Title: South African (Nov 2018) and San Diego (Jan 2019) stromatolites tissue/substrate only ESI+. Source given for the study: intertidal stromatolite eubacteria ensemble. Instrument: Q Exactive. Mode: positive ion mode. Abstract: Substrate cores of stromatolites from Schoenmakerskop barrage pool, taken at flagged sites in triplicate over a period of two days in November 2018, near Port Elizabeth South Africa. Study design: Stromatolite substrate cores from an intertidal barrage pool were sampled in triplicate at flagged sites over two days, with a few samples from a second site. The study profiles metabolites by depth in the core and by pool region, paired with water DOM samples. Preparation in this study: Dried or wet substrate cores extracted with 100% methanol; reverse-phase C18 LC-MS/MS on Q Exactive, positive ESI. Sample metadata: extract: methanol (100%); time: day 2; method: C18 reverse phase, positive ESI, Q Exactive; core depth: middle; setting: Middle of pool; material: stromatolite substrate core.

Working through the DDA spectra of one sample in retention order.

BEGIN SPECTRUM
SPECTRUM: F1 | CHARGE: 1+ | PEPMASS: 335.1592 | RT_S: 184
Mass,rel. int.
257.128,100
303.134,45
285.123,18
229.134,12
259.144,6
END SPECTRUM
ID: Likely formula C17H22N2O5 ([M+H]+, ion C17H23N2O5+). (p = 0.92).
Annotated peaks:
- 229.134 C14H17N2O+
- 257.128 C15H17N2O2+ loss of C2H6O3
- 259.144 C15H19N2O2+ loss of C2H4O3
- 285.123 C16H17N2O3+ loss of CH6O2
- 303.134 C16H19N2O4+ loss of CH4O

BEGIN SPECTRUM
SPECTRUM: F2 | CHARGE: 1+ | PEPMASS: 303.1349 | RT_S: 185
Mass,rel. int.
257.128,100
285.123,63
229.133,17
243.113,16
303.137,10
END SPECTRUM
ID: Likely formula C16H18N2O4 ([M+H]+, ion C16H19N2O4+). (p = 0.97).
Possible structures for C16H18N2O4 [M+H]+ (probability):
- C=CC1=C(C)C(=CC2=C(C)C(CCC(=O)O)C(=O)N2)NC1=O, p=0.38
- C=CC1=C(C)C(=O)NC1=CC1=C(C)C(CCC(=O)O)C(=O)N1, p=0.35
- none of these, p=0.27
Annotated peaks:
- 229.133 C14H17N2O+ loss of C2H2O3
- 243.113 C14H15N2O2+ loss of C2H4O2
- 257.128 C15H17N2O2+ loss of CH2O2
- 285.123 C16H17N2O3+ loss of H2O
- 303.137 precursor

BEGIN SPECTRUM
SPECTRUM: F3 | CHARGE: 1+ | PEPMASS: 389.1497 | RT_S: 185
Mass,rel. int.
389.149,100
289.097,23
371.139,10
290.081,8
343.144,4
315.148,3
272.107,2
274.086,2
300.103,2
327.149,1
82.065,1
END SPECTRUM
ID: Composition C23H21N2O4+; not identified further. (p = 0.98).
Annotated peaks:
- 82.065 C5H8N+
- 272.107 C19H14NO+
- 274.086 C18H12NO2+
- 289.097 C18H13N2O2+
- 290.081 C18H12NO3+ loss of C5H9NO
- 300.103 C20H14NO2+ loss of C3H7NO2
- 315.148 C21H19N2O+ loss of C2H2O3
- 327.149 C22H19N2O+ loss of CH2O3
- 343.144 C22H19N2O2+ loss of CH2O2
- 371.139 C23H19N2O3+ loss of H2O
- 389.149 precursor

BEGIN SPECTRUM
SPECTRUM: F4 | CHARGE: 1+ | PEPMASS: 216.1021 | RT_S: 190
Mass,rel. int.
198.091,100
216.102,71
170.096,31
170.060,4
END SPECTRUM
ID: Likely formula C13H13NO2 ([M+H]+, ion C13H14NO2+). (p = 0.99).
Annotated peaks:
- 170.060 C11H8NO+ loss of C2H6O
- 170.096 C12H12N+ loss of CH2O2
- 198.091 C13H12NO+ loss of H2O
- 216.102 precursor

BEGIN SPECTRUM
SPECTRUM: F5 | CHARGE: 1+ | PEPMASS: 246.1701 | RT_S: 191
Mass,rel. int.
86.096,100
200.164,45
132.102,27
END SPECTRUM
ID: Composition C12H24NO4+; not identified further. Likely class: Carboxylic acids and derivatives. (p = 1.00).
Annotated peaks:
- 86.096 C5H12N+
- 132.102 C6H14NO2+
- 200.164 C11H22NO2+ loss of CH2O2

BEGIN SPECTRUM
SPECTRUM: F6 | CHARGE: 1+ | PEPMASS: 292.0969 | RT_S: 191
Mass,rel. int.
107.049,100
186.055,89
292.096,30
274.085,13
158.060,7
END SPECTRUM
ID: Likely formula C18H13NO3 ([M+H]+, ion C18H14NO3+). (p = 0.77).
Annotated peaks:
- 107.049 C7H7O+
- 158.060 C10H8NO+
- 186.055 C11H8NO2+
- 274.085 C18H12NO2+ loss of H2O
- 292.096 precursor

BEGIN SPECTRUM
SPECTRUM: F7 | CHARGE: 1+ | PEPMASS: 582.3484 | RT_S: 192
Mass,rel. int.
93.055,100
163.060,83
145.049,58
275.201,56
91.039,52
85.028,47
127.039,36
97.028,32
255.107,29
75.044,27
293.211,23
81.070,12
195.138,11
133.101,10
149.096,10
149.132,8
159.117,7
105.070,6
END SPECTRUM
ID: Likely formula C27H48O12 ([M+NH4]+, ion C27H52NO12+). (p = 0.94).
Annotated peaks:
- 75.044 C3H7O2+
- 81.070 C6H9+
- 85.028 C4H5O2+
- 91.039 C3H7O3+
- 93.055 C3H9O3+
- 97.028 C5H5O2+
- 105.070 C8H9+
- 127.039 C6H7O3+
- 133.101 C10H13+
- 145.049 C6H9O4+
- 149.096 C10H13O+
- 149.132 C11H17+
- 159.117 C12H15+
- 163.060 C6H11O5+
- 195.138 C12H19O2+
- 255.107 C9H19O8+
- 275.201 C18H27O2+
- 293.211 C18H29O3+

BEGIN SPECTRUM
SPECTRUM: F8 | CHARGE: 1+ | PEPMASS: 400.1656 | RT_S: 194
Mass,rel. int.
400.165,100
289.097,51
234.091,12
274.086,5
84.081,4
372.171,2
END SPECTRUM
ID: Best ion formula, uncertain: C24H22N3O3+. (p = 0.74).
Annotated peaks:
- 84.081 C5H10N+
- 234.091 C16H12NO+
- 274.086 C18H12NO2+
- 289.097 C18H13N2O2+
- 372.171 C23H22N3O2+ loss of CO
- 400.165 precursor

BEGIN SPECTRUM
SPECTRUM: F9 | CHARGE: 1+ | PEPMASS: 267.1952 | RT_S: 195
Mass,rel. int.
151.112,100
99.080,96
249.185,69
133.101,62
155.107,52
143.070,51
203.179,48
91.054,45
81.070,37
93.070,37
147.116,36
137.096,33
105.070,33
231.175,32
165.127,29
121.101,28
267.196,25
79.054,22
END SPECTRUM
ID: Composition C16H27O3+; not identified further. (p = 1.00).
Annotated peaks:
- 79.054 C6H7+
- 81.070 C6H9+
- 91.054 C7H7+
- 93.070 C7H9+
- 99.080 C6H11O+
- 105.070 C8H9+
- 121.101 C9H13+
- 133.101 C10H13+
- 137.096 C9H13O+
- 143.070 C7H11O3+
- 147.116 C11H15+
- 151.112 C10H15O+
- 155.107 C9H15O2+
- 165.127 C11H17O+
- 203.179 C15H23+ loss of CH2O2 + H2O
- 231.175 C16H23O+ loss of 2 H2O
- 249.185 C16H25O2+ loss of H2O
- 267.196 precursor

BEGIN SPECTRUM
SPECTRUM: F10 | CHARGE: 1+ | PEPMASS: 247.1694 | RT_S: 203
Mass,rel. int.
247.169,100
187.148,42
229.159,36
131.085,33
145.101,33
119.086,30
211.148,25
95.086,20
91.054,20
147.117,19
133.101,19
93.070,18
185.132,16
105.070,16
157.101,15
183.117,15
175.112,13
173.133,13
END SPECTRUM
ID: Composition C16H23O2+; not identified further. (p = 1.00).
Annotated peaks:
- 91.054 C7H7+
- 93.070 C7H9+
- 95.086 C7H11+
- 105.070 C8H9+
- 119.086 C9H11+
- 131.085 C10H11+
- 133.101 C10H13+
- 145.101 C11H13+
- 147.117 C11H15+
- 157.101 C12H13+ loss of C4H10O2
- 173.133 C13H17+ loss of C3H6O2
- 175.112 C12H15O+ loss of C4H8O
- 183.117 C14H15+ loss of C2H8O2
- 185.132 C14H17+ loss of C2H6O2
- 187.148 C14H19+ loss of C2H4O2
- 211.148 C16H19+ loss of 2 H2O
- 229.159 C16H21O+ loss of H2O
- 247.169 precursor

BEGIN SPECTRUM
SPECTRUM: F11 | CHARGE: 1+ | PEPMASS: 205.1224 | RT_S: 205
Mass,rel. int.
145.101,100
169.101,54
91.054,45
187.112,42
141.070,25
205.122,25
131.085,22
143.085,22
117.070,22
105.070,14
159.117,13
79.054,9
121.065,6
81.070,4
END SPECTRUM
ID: Composition C13H17O2+; not identified further. (p = 0.99).
Annotated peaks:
- 79.054 C6H7+
- 81.070 C6H9+
- 91.054 C7H7+
- 105.070 C8H9+
- 117.070 C9H9+ loss of C4H8O2
- 121.065 C8H9O+ loss of C5H8O
- 131.085 C10H11+ loss of C3H6O2
- 141.070 C11H9+ loss of C2H8O2
- 143.085 C11H11+ loss of C2H6O2
- 145.101 C11H13+ loss of C2H4O2
- 159.117 C12H15+ loss of CH2O2
- 169.101 C13H13+ loss of 2 H2O
- 187.112 C13H15O+ loss of H2O
- 205.122 precursor

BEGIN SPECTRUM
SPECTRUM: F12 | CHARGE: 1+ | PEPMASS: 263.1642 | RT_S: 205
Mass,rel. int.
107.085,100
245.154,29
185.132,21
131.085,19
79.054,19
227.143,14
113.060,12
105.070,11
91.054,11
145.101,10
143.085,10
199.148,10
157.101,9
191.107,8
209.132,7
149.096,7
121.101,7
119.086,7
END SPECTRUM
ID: Composition C16H23O3+; not identified further. (p = 1.00).
Annotated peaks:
- 79.054 C6H7+
- 91.054 C7H7+
- 105.070 C8H9+
- 107.085 C8H11+
- 113.060 C6H9O2+
- 119.086 C9H11+
- 121.101 C9H13+
- 131.085 C10H11+
- 143.085 C11H11+
- 145.101 C11H13+
- 149.096 C10H13O+
- 157.101 C12H13+
- 185.132 C14H17+ loss of C2H6O3
- 191.107 C12H15O2+ loss of C4H8O
- 199.148 C15H19+ loss of CH2O2 + H2O
- 209.132 C16H17+ loss of 3 H2O
- 227.143 C16H19O+ loss of 2 H2O
- 245.154 C16H21O2+ loss of H2O

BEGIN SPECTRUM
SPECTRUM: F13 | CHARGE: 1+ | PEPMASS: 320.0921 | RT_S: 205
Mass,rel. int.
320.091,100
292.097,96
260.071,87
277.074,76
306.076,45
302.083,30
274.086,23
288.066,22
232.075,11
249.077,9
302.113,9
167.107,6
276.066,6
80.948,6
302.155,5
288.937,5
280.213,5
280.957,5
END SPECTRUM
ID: Composition C19H14NO4+; not identified further. (p = 1.00).
Annotated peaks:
- 232.075 C16H10NO+ loss of C3H4O3
- 260.071 C17H10NO2+ loss of C2H4O2
- 274.086 C18H12NO2+ loss of CH2O2
- 276.066 C17H10NO3+ loss of C2H4O
- 277.074 C17H11NO3+•
- 288.066 C18H10NO3+ loss of CH4O
- 292.097 C18H14NO3+ loss of CO
- 306.076 C18H12NO4+ loss of CH2
- 320.091 precursor

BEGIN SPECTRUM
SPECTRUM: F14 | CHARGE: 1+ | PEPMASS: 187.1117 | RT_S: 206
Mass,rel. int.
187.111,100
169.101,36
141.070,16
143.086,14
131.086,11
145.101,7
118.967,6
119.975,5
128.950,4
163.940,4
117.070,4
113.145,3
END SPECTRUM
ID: Composition C13H15O+; not identified further. (p = 0.99).
Annotated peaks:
- 117.070 C9H9+ loss of C4H6O
- 131.086 C10H11+ loss of C3H4O
- 141.070 C11H9+ loss of C2H6O
- 143.086 C11H11+ loss of C2H4O
- 145.101 C11H13+ loss of C2H2O
- 169.101 C13H13+ loss of H2O
- 187.111 precursor

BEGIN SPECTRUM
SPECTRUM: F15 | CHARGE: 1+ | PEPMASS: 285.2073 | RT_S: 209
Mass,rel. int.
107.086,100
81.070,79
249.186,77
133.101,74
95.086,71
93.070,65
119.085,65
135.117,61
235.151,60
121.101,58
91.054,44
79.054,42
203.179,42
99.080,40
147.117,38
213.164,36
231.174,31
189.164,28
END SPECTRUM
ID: Composition C16H29O4+; not identified further. (p = 1.00).
Annotated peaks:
- 79.054 C6H7+
- 81.070 C6H9+
- 91.054 C7H7+
- 93.070 C7H9+
- 95.086 C7H11+
- 99.080 C6H11O+
- 107.086 C8H11+
- 119.085 C9H11+
- 121.101 C9H13+
- 133.101 C10H13+
- 135.117 C10H15+
- 147.117 C11H15+
- 189.164 C14H21+ loss of C2H8O4
- 203.179 C15H23+ loss of CH6O4
- 213.164 C16H21+ loss of H8O4
- 231.174 C16H23O+ loss of 3 H2O
- 249.186 C16H25O2+ loss of 2 H2O

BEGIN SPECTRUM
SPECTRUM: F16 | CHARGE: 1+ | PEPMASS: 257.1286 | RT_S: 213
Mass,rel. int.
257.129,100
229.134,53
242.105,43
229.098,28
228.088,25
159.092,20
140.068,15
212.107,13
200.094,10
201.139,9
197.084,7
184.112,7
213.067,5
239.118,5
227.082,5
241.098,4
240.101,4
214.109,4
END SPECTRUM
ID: Composition C15H17N2O2+; not identified further. May be an in-source fragment. (p = 1.00).
Annotated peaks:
- 159.092 C10H11N2+ loss of C5H6O2
- 184.112 C13H14N+ loss of C2H3NO2
- 197.084 C13H11NO+•
- 200.094 C12H12N2O+•
- 201.139 C13H17N2+ loss of C2O2
- 212.107 C14H14NO+ loss of CH3NO
- 228.088 C13H12N2O2+•
- 229.098 C13H13N2O2+ loss of C2H4
- 229.134 C14H17N2O+ loss of CO
- 239.118 C15H15N2O+ loss of H2O
- 240.101 C15H14NO2+ loss of NH3
- 241.098 C14H13N2O2+ loss of CH4
- 242.105 C14H14N2O2+•
- 257.129 precursor

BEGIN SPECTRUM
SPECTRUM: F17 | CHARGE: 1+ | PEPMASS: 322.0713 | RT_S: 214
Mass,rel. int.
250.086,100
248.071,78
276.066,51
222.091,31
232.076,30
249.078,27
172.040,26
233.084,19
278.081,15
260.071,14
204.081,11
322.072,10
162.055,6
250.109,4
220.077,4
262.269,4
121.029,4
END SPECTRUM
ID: Likely formula C18H11NO5 ([M+H]+, ion C18H12NO5+). (p = 0.92).
Annotated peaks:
- 121.029 C7H5O2+
- 172.040 C10H6NO2+
- 204.081 C15H10N+
- 222.091 C15H12NO+ loss of C3O4
- 232.076 C16H10NO+ loss of C2H2O4
- 233.084 C16H11NO+•
- 248.071 C16H10NO2+ loss of C2H2O3
- 249.078 C16H11NO2+•
- 250.086 C16H12NO2+ loss of C2O3
- 260.071 C17H10NO2+ loss of CH2O3
- 276.066 C17H10NO3+ loss of CH2O2
- 278.081 C17H12NO3+ loss of CO2
- 322.072 precursor

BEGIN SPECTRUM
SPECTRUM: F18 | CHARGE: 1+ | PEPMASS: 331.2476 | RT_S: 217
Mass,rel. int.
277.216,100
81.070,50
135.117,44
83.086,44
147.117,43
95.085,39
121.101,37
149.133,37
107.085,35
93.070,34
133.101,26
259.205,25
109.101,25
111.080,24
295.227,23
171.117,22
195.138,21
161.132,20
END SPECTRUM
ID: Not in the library, but it fragments like 13,14-dihydro Prostaglandin F1-alpha (CCCCCC(O)CCC1C(O)CC(O)C1CCCCCCC(=O)O) offset by -28.0313 = -C2H4. That gives C18H34O5 ([M+H]+). The scaffold is a hypothesis.
Annotated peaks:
- 81.070 C6H9+
- 83.086 C6H11+
- 93.070 C7H9+
- 95.085 C7H11+
- 107.085 C8H11+
- 109.101 C8H13+
- 121.101 C9H13+
- 133.101 C10H13+
- 135.117 C10H15+
- 147.117 C11H15+
- 149.133 C11H17+
- 161.132 C12H17+
- 171.117 C13H15+
- 259.205 C18H27O+ loss of H8O4
- 277.216 C18H29O2+ loss of 3 H2O
- 295.227 C18H31O3+ loss of 2 H2O

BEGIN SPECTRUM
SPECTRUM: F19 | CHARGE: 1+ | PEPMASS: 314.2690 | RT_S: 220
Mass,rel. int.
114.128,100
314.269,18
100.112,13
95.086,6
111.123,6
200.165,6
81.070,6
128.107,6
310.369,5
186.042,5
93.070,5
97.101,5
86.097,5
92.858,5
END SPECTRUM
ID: Composition C18H36NO3+; not identified further. (p = 0.99).
Annotated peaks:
- 81.070 C6H9+
- 86.097 C5H12N+
- 93.070 C7H9+
- 95.086 C7H11+
- 97.101 C7H13+
- 100.112 C6H14N+
- 114.128 C7H16N+
- 128.107 C7H14NO+
- 200.165 C11H22NO2+
- 314.269 precursor

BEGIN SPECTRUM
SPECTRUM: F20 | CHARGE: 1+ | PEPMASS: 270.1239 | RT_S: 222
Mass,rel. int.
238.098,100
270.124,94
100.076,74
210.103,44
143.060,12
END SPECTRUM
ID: Likely formula C15H15N3O2 ([M+H]+, ion C15H16N3O2+). (p = 0.76).
Annotated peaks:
- 100.076 C5H10NO+
- 143.060 C9H7N2+
- 210.103 C13H12N3+ loss of C2H4O2
- 238.098 C14H12N3O+ loss of CH4O
- 270.124 precursor

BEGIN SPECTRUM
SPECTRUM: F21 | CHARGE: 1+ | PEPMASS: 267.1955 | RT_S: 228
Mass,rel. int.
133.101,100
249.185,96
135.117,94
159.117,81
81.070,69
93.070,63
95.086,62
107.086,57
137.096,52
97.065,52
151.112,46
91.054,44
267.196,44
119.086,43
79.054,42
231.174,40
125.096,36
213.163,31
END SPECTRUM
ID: Composition C16H27O3+; not identified further. (p = 1.00).
Annotated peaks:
- 79.054 C6H7+
- 81.070 C6H9+
- 91.054 C7H7+
- 93.070 C7H9+
- 95.086 C7H11+
- 97.065 C6H9O+
- 107.086 C8H11+
- 119.086 C9H11+
- 125.096 C8H13O+
- 133.101 C10H13+
- 135.117 C10H15+
- 137.096 C9H13O+
- 151.112 C10H15O+
- 213.163 C16H21+ loss of 3 H2O
- 231.174 C16H23O+ loss of 2 H2O
- 249.185 C16H25O2+ loss of H2O
- 267.196 precursor

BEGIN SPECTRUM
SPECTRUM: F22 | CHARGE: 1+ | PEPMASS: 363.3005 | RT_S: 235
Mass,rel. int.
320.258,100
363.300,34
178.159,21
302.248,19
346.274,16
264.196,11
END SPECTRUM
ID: Best ion formula, uncertain: C22H39N2O2+. (p = 0.81).
Annotated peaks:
- 178.159 C12H20N+
- 264.196 C16H26NO2+ loss of C6H13N
- 302.248 C20H32NO+ loss of C2H7NO
- 320.258 C20H34NO2+ loss of C2H5N
- 346.274 C22H36NO2+ loss of NH3
- 363.300 precursor

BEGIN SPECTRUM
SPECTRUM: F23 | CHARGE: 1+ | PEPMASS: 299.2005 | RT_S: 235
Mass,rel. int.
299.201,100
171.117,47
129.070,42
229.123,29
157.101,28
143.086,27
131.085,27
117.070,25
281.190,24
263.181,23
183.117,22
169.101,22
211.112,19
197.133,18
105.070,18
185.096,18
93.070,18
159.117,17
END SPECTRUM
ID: Composition C20H27O2+; not identified further. (p = 1.00).
Annotated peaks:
- 93.070 C7H9+
- 105.070 C8H9+
- 117.070 C9H9+
- 129.070 C10H9+
- 131.085 C10H11+
- 143.086 C11H11+
- 157.101 C12H13+
- 159.117 C12H15+
- 169.101 C13H13+
- 171.117 C13H15+
- 183.117 C14H15+
- 185.096 C13H13O+
- 197.133 C15H17+
- 211.112 C15H15O+ loss of C5H12O
- 229.123 C15H17O2+ loss of C5H10
- 281.190 C20H25O+ loss of H2O
- 299.201 precursor

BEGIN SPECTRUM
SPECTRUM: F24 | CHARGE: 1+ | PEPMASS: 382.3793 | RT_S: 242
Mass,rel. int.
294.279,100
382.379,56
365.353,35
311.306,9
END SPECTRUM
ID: Likely formula C23H47N3O ([M+H]+, ion C23H48N3O+). Likely class: Carboximidic acids and derivatives. (p = 0.99).
Annotated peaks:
- 294.279 C19H36NO+ loss of C4H12N2
- 311.306 C19H39N2O+ loss of C4H9N
- 365.353 C23H45N2O+ loss of NH3
- 382.379 precursor

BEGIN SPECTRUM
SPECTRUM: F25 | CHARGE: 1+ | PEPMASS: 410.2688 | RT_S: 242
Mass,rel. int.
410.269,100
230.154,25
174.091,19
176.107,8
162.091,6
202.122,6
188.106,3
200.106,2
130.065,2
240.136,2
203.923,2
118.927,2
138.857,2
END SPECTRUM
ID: Best ion formula, uncertain: C26H36NO3+. (p = 0.74).
Possible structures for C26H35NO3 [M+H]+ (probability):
- CCOc1cncc(C2=CCC3C4CCC5COC(=O)CCC5(C)C4CCC23C)c1, p=0.05
- COC(=O)C1(C)CCC=C2C1CCC(C)C2(C)Cc1c(C)[nH]c2ccc(OC)cc12, p=0.05
- COc1ccccc1C1(CCN(Cc2ccccc2)C(C)=O)CCOC(C(C)C)C1, p=0.03
- none of these, p=0.87
Annotated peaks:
- 130.065 C9H8N+
- 162.091 C10H12NO+
- 174.091 C11H12NO+
- 176.107 C11H14NO+
- 188.106 C12H14NO+
- 200.106 C13H14NO+
- 202.122 C13H16NO+
- 230.154 C15H20NO+
- 410.269 precursor

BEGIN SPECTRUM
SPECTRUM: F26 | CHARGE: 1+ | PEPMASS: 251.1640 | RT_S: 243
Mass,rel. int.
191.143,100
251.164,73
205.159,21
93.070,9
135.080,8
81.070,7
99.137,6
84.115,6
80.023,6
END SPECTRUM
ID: Composition C15H23O3+; not identified further. (p = 1.00).
Annotated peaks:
- 81.070 C6H9+
- 93.070 C7H9+
- 135.080 C9H11O+
- 191.143 C13H19O+ loss of C2H4O2
- 205.159 C14H21O+ loss of CH2O2
- 251.164 precursor

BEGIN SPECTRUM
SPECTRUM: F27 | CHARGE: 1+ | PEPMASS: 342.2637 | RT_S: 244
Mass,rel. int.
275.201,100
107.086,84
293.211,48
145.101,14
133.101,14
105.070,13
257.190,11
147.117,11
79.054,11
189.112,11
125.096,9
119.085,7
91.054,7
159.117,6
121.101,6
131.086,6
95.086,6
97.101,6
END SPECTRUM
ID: Composition C19H36NO4+; not identified further. (p = 1.00).
Annotated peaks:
- 79.054 C6H7+
- 91.054 C7H7+
- 95.086 C7H11+
- 97.101 C7H13+
- 105.070 C8H9+
- 107.086 C8H11+
- 119.085 C9H11+
- 121.101 C9H13+
- 125.096 C8H13O+
- 131.086 C10H11+
- 133.101 C10H13+
- 145.101 C11H13+
- 147.117 C11H15+
- 159.117 C12H15+
- 189.112 C9H17O4+
- 257.190 C18H25O+ loss of CH11NO3
- 275.201 C18H27O2+ loss of CH9NO2
- 293.211 C18H29O3+ loss of CH7NO

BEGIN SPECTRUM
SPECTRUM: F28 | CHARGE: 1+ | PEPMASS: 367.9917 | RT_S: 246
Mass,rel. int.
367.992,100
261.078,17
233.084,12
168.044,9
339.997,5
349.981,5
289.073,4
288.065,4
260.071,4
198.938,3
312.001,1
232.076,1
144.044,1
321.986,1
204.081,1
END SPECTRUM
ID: Likely formula C18H10BrNO3 ([M+H]+, ion C18H11BrNO3+). (p = 1.00).
Possible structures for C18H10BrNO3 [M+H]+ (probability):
- 3-[(6-bromo-4-oxochromen-3-yl)methylidene]-1H-indol-2-one, O=C1Nc2ccccc2C1=Cc1coc2ccc(Br)cc2c1=O, p=0.24
- 5-bromo-2-(3-hydroxyquinolin-2-yl)indene-1,3-dione, O=C1c2ccc(Br)cc2C(=O)C1c1nc2ccccc2cc1O, p=0.12
- C.I. Disperse Yellow 64, O=C1c2ccccc2C(=O)C1c1nc2ccccc2c(Br)c1O, p=0.03
- none of these, p=0.61
Annotated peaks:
- 144.044 C9H6NO+
- 168.044 C11H6NO+
- 198.938 C7H4BrO2+
- 204.081 C15H10N+
- 232.076 C16H10NO+
- 233.084 C16H11NO+•
- 260.071 C17H10NO2+
- 261.078 C17H11NO2+•
- 288.065 C18H10NO3+ loss of HBr
- 289.073 C18H11NO3+•
- 312.001 C16H11BrNO+ loss of C2O2
- 321.986 C17H9BrNO+ loss of CH2O2
- 339.997 C17H11BrNO2+ loss of CO
- 349.981 C18H9BrNO2+ loss of H2O
- 367.992 precursor

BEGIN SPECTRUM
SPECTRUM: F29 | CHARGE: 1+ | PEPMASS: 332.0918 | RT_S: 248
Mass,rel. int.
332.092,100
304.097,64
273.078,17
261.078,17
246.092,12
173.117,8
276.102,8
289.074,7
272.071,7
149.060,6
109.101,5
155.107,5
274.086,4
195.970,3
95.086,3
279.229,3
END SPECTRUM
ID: Composition C20H14NO4+; not identified further. (p = 1.00).
Possible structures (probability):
- Sanguinarine, C[n+]1cc2c3c(ccc2c2ccc4cc5c(cc4c21)OCO5)OCO3 as [M]+, p=0.12
- COc1cccc2c1oc(=O)c1nc3c(cc12)COc1ccccc1-3 as [M+H]+, p=0.05
- Cc1c2ccc3c(c2c[n+]2ccc4cc5c(cc4c12)OCO5)OCO3 as [M]+, p=0.05
- COc1ccc(-c2oc3c(c2CC(=O)O)c(=O)[nH]c2ccccc23)cc1 as [M+H-H2O]+, p=0.04
- COc1ccc2c(c1)-c1nc3c(=O)oc4ccccc4c3cc1CO2 as [M+H]+, p=0.04
- none of these, p=0.70
Annotated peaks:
- 246.092 C17H12NO+ loss of C3H2O3
- 261.078 C17H11NO2+•
- 272.071 C18H10NO2+ loss of C2H4O2
- 273.078 C18H11NO2+•
- 274.086 C18H12NO2+ loss of C2H2O2
- 276.102 C18H14NO2+ loss of C2O2
- 289.074 C18H11NO3+•
- 304.097 C19H14NO3+ loss of CO
- 332.092 precursor
